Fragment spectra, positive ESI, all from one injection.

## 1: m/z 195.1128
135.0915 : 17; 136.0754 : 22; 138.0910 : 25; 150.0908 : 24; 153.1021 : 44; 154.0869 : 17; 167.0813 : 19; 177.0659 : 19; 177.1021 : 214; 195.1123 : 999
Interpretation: Composition C10H15N2O2+; not identified further. tR 1.1 min.
Chance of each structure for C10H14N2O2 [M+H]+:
  Laccarin, CC(O)=C1C(O)=NC2C1=NCCC2C, p=0.12
  other, p=0.88
Peaks:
  135.0915: C8H11N2+ loss of C2H4O2
  136.0754: C8H10NO+ loss of C2H5NO
  138.0910: C8H12NO+ loss of C2H3NO
  150.0908: C9H12NO+ loss of CH3NO
  153.1021: C8H13N2O+ loss of C2H2O
  154.0869: C8H12NO2+ loss of C2H3N
  167.0813: C8H11N2O2+ loss of C2H4
  177.1021: C10H13N2O+ loss of H2O
  195.1123: C10H15N2O2+ (precursor)

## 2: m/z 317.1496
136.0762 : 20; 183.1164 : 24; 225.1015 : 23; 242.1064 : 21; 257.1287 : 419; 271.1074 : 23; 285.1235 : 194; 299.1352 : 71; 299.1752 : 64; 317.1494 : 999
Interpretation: Composition C17H21N2O4+; not identified further. tR 3.9 min.
Peaks:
  136.0762: C8H10NO+
  183.1164: C14H15+
  225.1015: C14H13N2O+ loss of C3H8O3
  257.1287: C15H17N2O2+ loss of C2H4O2
  271.1074: C15H15N2O3+ loss of C2H6O
  285.1235: C16H17N2O3+ loss of CH4O
  317.1494: C17H21N2O4+ (precursor)

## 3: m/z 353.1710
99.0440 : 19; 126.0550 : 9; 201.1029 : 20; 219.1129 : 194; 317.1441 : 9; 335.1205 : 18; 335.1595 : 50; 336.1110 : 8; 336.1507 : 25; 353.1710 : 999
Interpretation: C17H25N2O6+; most likely C17H24N2O6 as [M+H]+. No structure assigned. tR 3.1 min.
Peaks:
  99.0440: C5H7O2+
  126.0550: C6H8NO2+
  201.1029: C12H13N2O+
  219.1129: C12H15N2O2+
  335.1595: C17H23N2O5+ loss of H2O
  353.1710: C17H25N2O6+ (precursor)

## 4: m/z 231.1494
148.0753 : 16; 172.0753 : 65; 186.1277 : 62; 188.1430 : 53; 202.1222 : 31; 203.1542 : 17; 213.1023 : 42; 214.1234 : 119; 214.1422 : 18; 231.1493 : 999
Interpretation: Composition C14H19N2O+; not identified further. tR 2.5 min.
Peaks:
  148.0753: C9H10NO+ loss of C5H9N
  172.0753: C11H10NO+ loss of C3H9N
  186.1277: C13H16N+ loss of CH3NO
  188.1430: C13H18N+ loss of HNCO
  202.1222: C13H16NO+ loss of CH3N
  203.1542: C13H19N2+ loss of CO
  214.1234: C14H16NO+ loss of NH3
  231.1493: C14H19N2O+ (precursor)

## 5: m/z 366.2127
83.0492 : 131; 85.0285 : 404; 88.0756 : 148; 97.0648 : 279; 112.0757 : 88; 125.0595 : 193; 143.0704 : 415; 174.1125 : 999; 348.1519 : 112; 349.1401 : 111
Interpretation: C16H32NO8+; most likely C16H31NO8 as [M+H]+. No structure assigned. Likely class: Organooxygen compounds. tR 2.8 min.
Chance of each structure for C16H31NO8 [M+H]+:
  COC1C(OC2C(C)OC(O)C(O)C2N(C)C)OC(C)C(O)C1OC (in silico), p=0.07
  COC1C(O)OC(C)C(OC2OC(C)C(O)C(N(C)C)C2O)C1OC (in silico), p=0.05
  COC1C(C)OC(OC2C(C)OC(O)C(O)C2N(C)C)C(OC)C1O, p=0.04
  other, p=0.84
Peaks:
  83.0492: C5H7O+
  85.0285: C4H5O2+
  88.0756: C4H10NO+
  97.0648: C6H9O+
  112.0757: C6H10NO+
  125.0595: C7H9O2+
  143.0704: C7H11O3+
  174.1125: C8H16NO3+

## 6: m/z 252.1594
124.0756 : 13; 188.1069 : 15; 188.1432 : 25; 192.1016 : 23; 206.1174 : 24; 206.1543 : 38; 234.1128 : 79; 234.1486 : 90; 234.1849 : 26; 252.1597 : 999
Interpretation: Composition C14H22NO3+; not identified further. tR 3.0 min.
Peaks:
  124.0756: C7H10NO+
  188.1069: C12H14NO+ loss of C2H8O2
  188.1432: C13H18N+ loss of CH2O2 + H2O
  192.1016: C11H14NO2+ loss of C3H8O
  206.1174: C12H16NO2+ loss of C2H6O
  206.1543: C13H20NO+ loss of CH2O2
  234.1486: C14H20NO2+ loss of H2O
  252.1597: C14H22NO3+ (precursor)

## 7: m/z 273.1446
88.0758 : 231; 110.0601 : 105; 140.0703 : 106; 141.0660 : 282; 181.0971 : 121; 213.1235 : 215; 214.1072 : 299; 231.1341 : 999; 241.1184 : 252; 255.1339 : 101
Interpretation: Composition C12H21N2O5+; not identified further. tR 2.0 min.
Peaks:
  88.0758: C4H10NO+
  110.0601: C6H8NO+
  140.0703: C7H10NO2+
  141.0660: C6H9N2O2+
  181.0971: C9H13N2O2+ loss of C3H8O3
  213.1235: C10H17N2O3+ loss of C2H4O2
  214.1072: C10H16NO4+ loss of C2H5NO
  231.1341: C10H19N2O4+ loss of C2H2O
  241.1184: C11H17N2O4+ loss of CH4O
  255.1339: C12H19N2O4+ loss of H2O

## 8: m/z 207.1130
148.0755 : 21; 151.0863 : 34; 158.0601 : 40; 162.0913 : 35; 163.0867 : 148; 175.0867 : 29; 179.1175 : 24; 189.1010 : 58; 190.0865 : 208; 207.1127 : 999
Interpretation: Composition C11H15N2O2+; not identified further. tR 2.4 min.
Peaks:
  148.0755: C9H10NO+ loss of C2H5NO
  151.0863: C8H11N2O+ loss of C3H4O
  158.0601: C10H8NO+ loss of CH7NO
  162.0913: C10H12NO+ loss of CH3NO
  163.0867: C9H11N2O+ loss of C2H4O
  175.0867: C10H11N2O+ loss of CH4O
  179.1175: C10H15N2O+ loss of CO
  190.0865: C11H12NO2+ loss of NH3
  207.1127: C11H15N2O2+ (precursor)

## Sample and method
Source given for the study: environmental samples
Mass spectrometer: Q Exactive
Study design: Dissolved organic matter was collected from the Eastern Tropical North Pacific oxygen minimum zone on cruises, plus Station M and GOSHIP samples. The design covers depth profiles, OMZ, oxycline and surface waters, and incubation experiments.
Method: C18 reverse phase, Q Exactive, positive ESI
Extract: solid phase extraction (PPL), methanol
Material: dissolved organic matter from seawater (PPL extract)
Data set: Lab ETNP 2017 and 2018
Accession: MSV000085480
